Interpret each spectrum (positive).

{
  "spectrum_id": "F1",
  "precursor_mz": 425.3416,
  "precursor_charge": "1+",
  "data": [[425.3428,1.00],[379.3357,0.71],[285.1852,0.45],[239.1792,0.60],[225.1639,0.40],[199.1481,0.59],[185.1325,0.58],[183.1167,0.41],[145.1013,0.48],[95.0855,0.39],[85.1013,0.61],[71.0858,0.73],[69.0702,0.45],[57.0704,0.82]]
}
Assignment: Ion formula C29H45O2+; adduct and structure open. tR 6.4 min.
Annotated peaks: 425.3428 C29H45O2+ precursor; 379.3357 C28H43+ (CH2O2 lost); 285.1852 C19H25O2+ (C10H20 lost); 239.1792 C18H23+ (C11H22O2 lost); 225.1639 C17H21+; 199.1481 C15H19+; 185.1325 C14H17+; 183.1167 C14H15+; 145.1013 C11H13+; 95.0855 C7H11+; 85.1013 C6H13+; 71.0858 C5H11+; 69.0702 C5H9+; 57.0704 C4H9+

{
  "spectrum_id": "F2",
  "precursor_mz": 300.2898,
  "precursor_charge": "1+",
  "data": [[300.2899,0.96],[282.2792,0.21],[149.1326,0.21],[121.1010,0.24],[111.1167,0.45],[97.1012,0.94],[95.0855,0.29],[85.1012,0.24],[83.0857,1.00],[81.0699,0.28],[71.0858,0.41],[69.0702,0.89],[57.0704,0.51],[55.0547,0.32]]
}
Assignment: Ion formula C18H38NO2+; adduct and structure open. Class: Fatty Acyls. tR 6.4 min.
Annotated peaks: 300.2899 C18H38NO2+ precursor; 282.2792 C18H36NO+ (H2O lost); 149.1326 C11H17+ (C7H21NO2 lost); 121.1010 C9H13+ (C9H25NO2 lost); 111.1167 C8H15+ (C10H23NO2 lost); 97.1012 C7H13+; 95.0855 C7H11+; 85.1012 C6H13+; 83.0857 C6H11+; 81.0699 C6H9+; 71.0858 C5H11+; 69.0702 C5H9+; 57.0704 C4H9+; 55.0547 C4H7+

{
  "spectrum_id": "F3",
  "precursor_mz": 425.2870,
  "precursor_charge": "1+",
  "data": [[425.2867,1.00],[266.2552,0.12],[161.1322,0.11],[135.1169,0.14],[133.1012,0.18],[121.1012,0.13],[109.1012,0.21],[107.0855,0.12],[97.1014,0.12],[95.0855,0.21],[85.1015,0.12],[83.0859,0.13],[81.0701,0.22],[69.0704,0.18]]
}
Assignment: Ion formula C22H42NaO6+; adduct and structure open. This ion alone may not settle the call. tR 6.5 min.
Annotated peaks: 425.2867 C22H42NaO6+ precursor; 161.1322 C12H17+; 135.1169 C10H15+; 133.1012 C10H13+; 121.1012 C9H13+; 109.1012 C8H13+; 107.0855 C8H11+; 97.1014 C7H13+; 95.0855 C7H11+; 85.1015 C6H13+; 83.0859 C6H11+; 81.0701 C6H9+; 69.0704 C5H9+

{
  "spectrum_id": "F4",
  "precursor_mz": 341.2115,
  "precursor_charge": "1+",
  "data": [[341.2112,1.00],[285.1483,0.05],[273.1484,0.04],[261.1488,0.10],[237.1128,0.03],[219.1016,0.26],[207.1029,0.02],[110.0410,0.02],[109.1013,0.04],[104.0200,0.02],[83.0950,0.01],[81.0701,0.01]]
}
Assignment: Ion formula C22H29O3+; adduct and structure open. tR 6.5 min.
Annotated peaks: 341.2112 C22H29O3+ precursor; 285.1483 C18H21O3+ (C4H8 lost); 273.1484 C17H21O3+ (C5H8 lost); 261.1488 C16H21O3+ (C6H8 lost); 219.1016 C13H15O3+ (C9H14 lost); 109.1013 C8H13+; 81.0701 C6H9+

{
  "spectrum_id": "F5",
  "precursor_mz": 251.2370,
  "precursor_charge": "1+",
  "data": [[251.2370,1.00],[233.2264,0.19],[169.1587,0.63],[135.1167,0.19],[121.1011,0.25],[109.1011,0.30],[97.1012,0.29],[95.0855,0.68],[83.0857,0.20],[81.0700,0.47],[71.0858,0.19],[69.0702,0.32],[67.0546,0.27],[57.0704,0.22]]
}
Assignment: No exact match. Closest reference: FA 18:1 ([M+H-H2O]+ 265.2526), shifted by -14.0157 (-CH2). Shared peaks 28, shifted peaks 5. That gives C17H31O+. The formula is firmer than the structure. tR 6.6 min.
Annotated peaks: 251.2370 C17H31O+ precursor; 233.2264 C17H29+ (H2O lost); 135.1167 C10H15+ (C7H16O lost); 121.1011 C9H13+ (C8H18O lost); 109.1011 C8H13+ (C9H18O lost); 97.1012 C7H13+ (C10H18O lost); 95.0855 C7H11+ (C10H20O lost); 83.0857 C6H11+ (C11H20O lost); 81.0700 C6H9+ (C11H22O lost); 71.0858 C5H11+ (C12H20O lost); 69.0702 C5H9+ (C12H22O lost); 67.0546 C5H7+ (C12H24O lost); 57.0704 C4H9+ (C13H22O lost)

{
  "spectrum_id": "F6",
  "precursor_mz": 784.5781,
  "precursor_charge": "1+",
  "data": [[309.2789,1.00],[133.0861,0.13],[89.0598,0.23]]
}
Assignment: Likely formula C40H78O13 ([M+NH4]+, ion C40H82NO13+). tR 6.7 min.
Ranked candidates for C40H78O13 [M+NH4]+: 0.20 CCCCCCCCC=CCCCCCCCC(=O)OCCOCCOCCOCCOCCOCCOCCOCCOCCOCCOCCO (in silico); 0.80 none of these
Annotated peaks: 309.2789 C20H37O2+; 133.0861 C6H13O3+; 89.0598 C4H9O2+

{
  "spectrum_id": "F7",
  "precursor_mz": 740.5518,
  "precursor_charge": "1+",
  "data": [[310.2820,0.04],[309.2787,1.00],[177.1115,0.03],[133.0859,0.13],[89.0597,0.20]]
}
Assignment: Likely formula C38H74O12 ([M+NH4]+, ion C38H78NO12+). tR 6.7 min.
Ranked candidates for C38H74O12 [M+NH4]+: 0.22 CCCCCCCCC=CCCCCCCCC(=O)OCCOCCOCCOCCOCCOCCOCCOCCOCCOCCO (in silico); 0.78 none of these
Annotated peaks: 309.2787 C20H37O2+; 133.0859 C6H13O3+; 89.0597 C4H9O2+

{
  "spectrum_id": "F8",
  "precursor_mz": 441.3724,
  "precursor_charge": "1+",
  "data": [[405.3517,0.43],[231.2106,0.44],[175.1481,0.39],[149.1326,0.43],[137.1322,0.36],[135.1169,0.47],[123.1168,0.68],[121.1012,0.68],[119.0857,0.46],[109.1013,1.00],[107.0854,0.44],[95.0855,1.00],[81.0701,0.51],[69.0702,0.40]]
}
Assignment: Not annotated. tR 6.7 min.

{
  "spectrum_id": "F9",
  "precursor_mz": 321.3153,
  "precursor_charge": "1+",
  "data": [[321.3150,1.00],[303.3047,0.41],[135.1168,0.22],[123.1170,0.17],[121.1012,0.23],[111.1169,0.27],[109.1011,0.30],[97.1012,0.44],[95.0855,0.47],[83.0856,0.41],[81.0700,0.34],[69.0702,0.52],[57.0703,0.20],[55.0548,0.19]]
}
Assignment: Ion formula C22H41O+; adduct and structure open. tR 6.7 min.
Annotated peaks: 321.3150 C22H41O+ precursor; 303.3047 C22H39+ (H2O lost); 135.1168 C10H15+ (C12H26O lost); 123.1170 C9H15+ (C13H26O lost); 121.1012 C9H13+; 111.1169 C8H15+; 109.1011 C8H13+; 97.1012 C7H13+; 95.0855 C7H11+; 83.0856 C6H11+; 81.0700 C6H9+; 69.0702 C5H9+; 57.0703 C4H9+; 55.0548 C4H7+

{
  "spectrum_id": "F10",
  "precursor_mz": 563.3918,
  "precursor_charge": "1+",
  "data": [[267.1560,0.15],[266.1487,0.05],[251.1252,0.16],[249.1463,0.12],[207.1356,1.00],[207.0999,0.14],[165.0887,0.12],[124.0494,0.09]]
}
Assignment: No confident match or formula. tR 6.7 min.

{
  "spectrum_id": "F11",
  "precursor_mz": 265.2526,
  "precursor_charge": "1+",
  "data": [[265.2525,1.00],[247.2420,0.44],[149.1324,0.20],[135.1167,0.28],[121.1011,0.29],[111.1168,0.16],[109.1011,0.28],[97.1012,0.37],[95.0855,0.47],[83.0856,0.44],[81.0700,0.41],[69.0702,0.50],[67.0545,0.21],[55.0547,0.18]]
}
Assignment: Ion formula C18H33O+; adduct and structure open. tR 6.8 min.
Annotated peaks: 265.2525 C18H33O+ precursor; 247.2420 C18H31+ (H2O lost); 149.1324 C11H17+ (C7H16O lost); 135.1167 C10H15+ (C8H18O lost); 121.1011 C9H13+ (C9H20O lost); 111.1168 C8H15+ (C10H18O lost); 109.1011 C8H13+ (C10H20O lost); 97.1012 C7H13+ (C11H20O lost); 95.0855 C7H11+ (C11H22O lost); 83.0856 C6H11+ (C12H22O lost); 81.0700 C6H9+ (C12H24O lost); 69.0702 C5H9+ (C13H24O lost); 67.0545 C5H7+ (C13H26O lost); 55.0547 C4H7+

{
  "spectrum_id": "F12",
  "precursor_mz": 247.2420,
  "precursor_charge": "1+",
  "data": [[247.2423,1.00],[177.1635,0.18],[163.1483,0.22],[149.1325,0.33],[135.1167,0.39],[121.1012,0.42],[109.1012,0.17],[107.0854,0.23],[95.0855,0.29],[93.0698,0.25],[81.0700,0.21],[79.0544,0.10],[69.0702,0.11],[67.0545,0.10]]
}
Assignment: Ion formula C18H31+; adduct and structure open. tR 6.8 min.
Annotated peaks: 247.2423 C18H31+ precursor; 177.1635 C13H21+ (C5H10 lost); 163.1483 C12H19+ (C6H12 lost); 149.1325 C11H17+ (C7H14 lost); 135.1167 C10H15+ (C8H16 lost); 121.1012 C9H13+ (C9H18 lost); 109.1012 C8H13+ (C10H18 lost); 107.0854 C8H11+ (C10H20 lost); 95.0855 C7H11+ (C11H20 lost); 93.0698 C7H9+ (C11H22 lost); 81.0700 C6H9+ (C12H22 lost); 79.0544 C6H7+ (C12H24 lost); 69.0702 C5H9+ (C13H22 lost); 67.0545 C5H7+ (C13H24 lost)

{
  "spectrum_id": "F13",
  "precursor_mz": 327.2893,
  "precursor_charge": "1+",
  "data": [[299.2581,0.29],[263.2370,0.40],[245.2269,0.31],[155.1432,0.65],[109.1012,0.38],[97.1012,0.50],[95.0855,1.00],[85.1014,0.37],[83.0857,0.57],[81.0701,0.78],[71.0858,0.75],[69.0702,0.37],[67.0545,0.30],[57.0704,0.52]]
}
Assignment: Ion formula C20H39O3+; adduct and structure open. tR 6.8 min.
Annotated peaks: 299.2581 C18H35O3+ (C2H4 lost); 263.2370 C18H31O+ (C2H8O2 lost); 245.2269 C18H29+ (C2H10O3 lost); 155.1432 C10H19O+ (C10H20O2 lost); 109.1012 C8H13+; 97.1012 C7H13+; 95.0855 C7H11+; 85.1014 C6H13+; 83.0857 C6H11+; 81.0701 C6H9+; 71.0858 C5H11+; 69.0702 C5H9+; 67.0545 C5H7+; 57.0704 C4H9+

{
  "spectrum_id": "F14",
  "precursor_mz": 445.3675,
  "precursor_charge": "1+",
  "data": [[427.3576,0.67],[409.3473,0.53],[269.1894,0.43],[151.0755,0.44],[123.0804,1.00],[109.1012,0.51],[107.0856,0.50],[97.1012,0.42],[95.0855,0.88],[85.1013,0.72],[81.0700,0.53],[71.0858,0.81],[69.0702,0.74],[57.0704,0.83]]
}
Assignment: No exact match. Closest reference: cholestan-6-oxo-3,5-diol (LMST01010126), CC(C)CCCC(C)C1CCC2C3CC(=O)C4(O)CC(O)CCC4(C)C3CCC12C ([M+H-H2O]+ 401.3414), shifted by +44.0262 (+C2H4O). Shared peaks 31, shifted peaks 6. Ion formula C29H49O3+. The formula is firmer than the structure. tR 6.8 min.
Annotated peaks: 427.3576 C29H47O2+ (H2O lost); 409.3473 C29H45O+ (2 H2O lost); 109.1012 C8H13+; 107.0856 C8H11+; 97.1012 C7H13+; 95.0855 C7H11+; 81.0700 C6H9+; 71.0858 C5H11+; 69.0702 C5H9+; 57.0704 C4H9+

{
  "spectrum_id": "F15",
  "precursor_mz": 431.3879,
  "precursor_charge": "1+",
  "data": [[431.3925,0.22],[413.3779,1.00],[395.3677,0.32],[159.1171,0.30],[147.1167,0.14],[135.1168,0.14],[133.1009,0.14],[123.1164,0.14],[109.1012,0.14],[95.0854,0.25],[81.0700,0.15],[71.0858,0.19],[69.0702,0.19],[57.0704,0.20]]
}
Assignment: Likely formula C29H50O2 ([M+H]+, ion C29H51O2+). tR 7.0 min.
Ranked candidates for C29H50O2 [M+H]+: 0.19 Stigmast-4-ene-3,6-diol, CCC(CCC(C)C1CCC2C3CC(O)C4=CC(O)CCC4(C)C3CCC12C)C(C)C; 0.04 CCC(CCC(C)C1CCC2C3CC4OC45CC(O)CCC5(C)C3CCC12C)C(C)C; 0.04 24-Ethylcholest-14-ene-3,16-diol, CCC(CCC(C)C1C(O)C=C2C3CCC4CC(O)CCC4(C)C3CCC21C)C(C)C; 0.73 none of these
Annotated peaks: 431.3925 C29H51O2+ precursor; 413.3779 C29H49O+ (H2O lost); 395.3677 C29H47+ (2 H2O lost); 159.1171 C12H15+; 147.1167 C11H15+; 135.1168 C10H15+; 133.1009 C10H13+; 123.1164 C9H15+; 109.1012 C8H13+; 95.0854 C7H11+; 81.0700 C6H9+; 71.0858 C5H11+; 69.0702 C5H9+; 57.0704 C4H9+

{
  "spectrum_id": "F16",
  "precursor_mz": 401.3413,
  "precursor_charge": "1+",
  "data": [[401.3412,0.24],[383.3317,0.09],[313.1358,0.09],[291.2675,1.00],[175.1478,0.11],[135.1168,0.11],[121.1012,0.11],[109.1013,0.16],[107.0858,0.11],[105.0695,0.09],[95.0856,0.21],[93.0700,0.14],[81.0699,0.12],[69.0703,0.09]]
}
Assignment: Ion formula C27H45O2+; adduct and structure open. tR 7.1 min.
Annotated peaks: 401.3412 C27H45O2+ precursor; 383.3317 C27H43O+ (H2O lost); 291.2675 C20H35O+ (C7H10O lost); 175.1478 C13H19+; 135.1168 C10H15+; 121.1012 C9H13+; 109.1013 C8H13+; 107.0858 C8H11+; 105.0695 C8H9+; 95.0856 C7H11+; 93.0700 C7H9+; 81.0699 C6H9+; 69.0703 C5H9+

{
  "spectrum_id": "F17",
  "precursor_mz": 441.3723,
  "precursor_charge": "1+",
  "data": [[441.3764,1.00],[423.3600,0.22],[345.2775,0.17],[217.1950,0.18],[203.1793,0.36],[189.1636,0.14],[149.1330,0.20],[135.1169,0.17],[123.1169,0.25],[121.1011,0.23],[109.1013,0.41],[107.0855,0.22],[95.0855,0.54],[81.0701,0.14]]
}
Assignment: No confident match or formula. tR 7.1 min.

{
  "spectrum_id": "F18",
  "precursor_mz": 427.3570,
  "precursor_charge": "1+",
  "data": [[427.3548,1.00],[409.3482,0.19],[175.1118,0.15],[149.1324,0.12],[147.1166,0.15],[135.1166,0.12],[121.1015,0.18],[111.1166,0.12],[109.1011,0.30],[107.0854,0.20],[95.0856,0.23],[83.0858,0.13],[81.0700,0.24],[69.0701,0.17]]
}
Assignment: Ion formula C29H47O2+; adduct and structure open. tR 7.2 min.
Annotated peaks: 427.3548 C29H47O2+ precursor; 175.1118 C12H15O+; 149.1324 C11H17+; 147.1166 C11H15+; 135.1166 C10H15+; 121.1015 C9H13+; 111.1166 C8H15+; 109.1011 C8H13+; 107.0854 C8H11+; 95.0856 C7H11+; 83.0858 C6H11+; 81.0700 C6H9+; 69.0701 C5H9+

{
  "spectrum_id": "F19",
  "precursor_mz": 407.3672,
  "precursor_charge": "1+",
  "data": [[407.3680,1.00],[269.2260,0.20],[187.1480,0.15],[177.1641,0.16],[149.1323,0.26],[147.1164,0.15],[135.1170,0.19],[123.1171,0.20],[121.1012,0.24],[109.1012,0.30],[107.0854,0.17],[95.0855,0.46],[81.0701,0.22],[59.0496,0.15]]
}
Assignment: Ion formula C30H47+; adduct and structure open. tR 7.2 min.
Annotated peaks: 407.3680 C30H47+ precursor; 269.2260 C20H29+ (C10H18 lost); 187.1480 C14H19+; 177.1641 C13H21+; 149.1323 C11H17+; 147.1164 C11H15+; 135.1170 C10H15+; 123.1171 C9H15+; 121.1012 C9H13+; 109.1012 C8H13+; 107.0854 C8H11+; 95.0855 C7H11+; 81.0701 C6H9+

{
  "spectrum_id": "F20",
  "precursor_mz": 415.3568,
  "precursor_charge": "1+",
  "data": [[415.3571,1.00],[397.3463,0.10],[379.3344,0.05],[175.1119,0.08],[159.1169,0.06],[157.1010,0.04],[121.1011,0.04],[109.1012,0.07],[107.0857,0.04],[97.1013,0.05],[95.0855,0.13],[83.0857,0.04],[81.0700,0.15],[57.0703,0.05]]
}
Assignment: Likely formula C28H46O2 ([M+H]+, ion C28H47O2+). tR 7.3 min.
Ranked candidates for C28H46O2 [M+H]+: 0.12 7-Ketocampesterol, CC(C)C(C)CCC(C)C1CCC2C3C(=O)C=C4CC(O)CCC4(C)C3CCC12C; 0.10 CC(C)C(C)CCC(C)C1CCC2C3C(C=O)=C4CC(O)CCC4(C)C3CCC12C; 0.04 5a-Campestan-3,6-dion, CC(C)C(C)CCC(C)C1CCC2C3CC(=O)C4CC(=O)CCC4(C)C3CCC12C; 0.04 CCC(CCCC1CCC2C3C(=O)C=C4CC(O)CCC4(C)C3CCC12C)C(C)C; 0.03 CC(CCCC(C)(C)C)C1CCC2C3C(=O)C=C4CC(O)CCC4(C)C3CCC12C; 0.67 none of these
Annotated peaks: 415.3571 C28H47O2+ precursor; 397.3463 C28H45O+ (H2O lost); 175.1119 C12H15O+; 159.1169 C12H15+; 157.1010 C12H13+; 121.1011 C9H13+; 109.1012 C8H13+; 107.0857 C8H11+; 97.1013 C7H13+; 95.0855 C7H11+; 83.0857 C6H11+; 81.0700 C6H9+; 57.0703 C4H9+

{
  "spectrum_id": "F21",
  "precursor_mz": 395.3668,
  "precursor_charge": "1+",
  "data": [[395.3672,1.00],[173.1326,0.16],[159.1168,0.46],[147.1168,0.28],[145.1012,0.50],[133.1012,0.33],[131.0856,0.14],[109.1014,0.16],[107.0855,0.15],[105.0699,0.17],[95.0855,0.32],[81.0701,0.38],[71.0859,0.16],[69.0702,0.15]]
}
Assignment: Ion formula C29H47+; adduct and structure open. tR 7.3 min.
Annotated peaks: 395.3672 C29H47+ precursor; 173.1326 C13H17+; 159.1168 C12H15+; 147.1168 C11H15+; 145.1012 C11H13+; 133.1012 C10H13+; 131.0856 C10H11+; 109.1014 C8H13+; 107.0855 C8H11+; 105.0699 C8H9+; 95.0855 C7H11+; 81.0701 C6H9+; 71.0859 C5H11+; 69.0702 C5H9+

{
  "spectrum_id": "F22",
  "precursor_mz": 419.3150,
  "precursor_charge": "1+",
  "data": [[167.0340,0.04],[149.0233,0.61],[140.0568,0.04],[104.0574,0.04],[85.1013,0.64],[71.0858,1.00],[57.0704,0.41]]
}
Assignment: Formula only (level 4): C26H42O4, [M+H]+. tR 7.4 min.
Annotated peaks: 167.0340 C8H7O4+; 149.0233 C8H5O3+; 85.1013 C6H13+; 71.0858 C5H11+; 57.0704 C4H9+

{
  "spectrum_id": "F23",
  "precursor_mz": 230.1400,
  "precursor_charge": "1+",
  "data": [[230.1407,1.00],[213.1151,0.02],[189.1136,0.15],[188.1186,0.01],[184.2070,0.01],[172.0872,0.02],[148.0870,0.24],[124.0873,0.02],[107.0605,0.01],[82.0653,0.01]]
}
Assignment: Ion formula C12H16N5+; adduct and structure open. tR 10.2 min.
Annotated peaks: 230.1407 C12H16N5+ precursor; 189.1136 C10H13N4+ (C2H3N lost); 172.0872 C10H10N3+ (C2H6N2 lost); 148.0870 C8H10N3+ (C4H6N2 lost); 124.0873 C6H10N3+ (C6H6N2 lost); 107.0605 C6H7N2+ (C6H9N3 lost); 82.0653 C5H8N+ (C7H8N4 lost)

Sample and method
Organism or sample type: Homo sapiens
Mass spectrometer: Q Exactive
Study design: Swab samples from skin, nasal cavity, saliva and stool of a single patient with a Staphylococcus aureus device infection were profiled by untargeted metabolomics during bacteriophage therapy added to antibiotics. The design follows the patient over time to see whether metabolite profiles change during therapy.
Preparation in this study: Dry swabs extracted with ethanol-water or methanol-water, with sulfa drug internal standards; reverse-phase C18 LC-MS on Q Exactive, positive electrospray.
Sample metadata: time: day 2; treatment: bacteriophage therapy with antibiotics; material: nasal cavity swab; extract: ethanol-water (1:1); method: C18 reverse phase, positive ESI, Q Exactive; clinical group: Staphylococcus aureus device infection
Title: Bacteriophage
Tags: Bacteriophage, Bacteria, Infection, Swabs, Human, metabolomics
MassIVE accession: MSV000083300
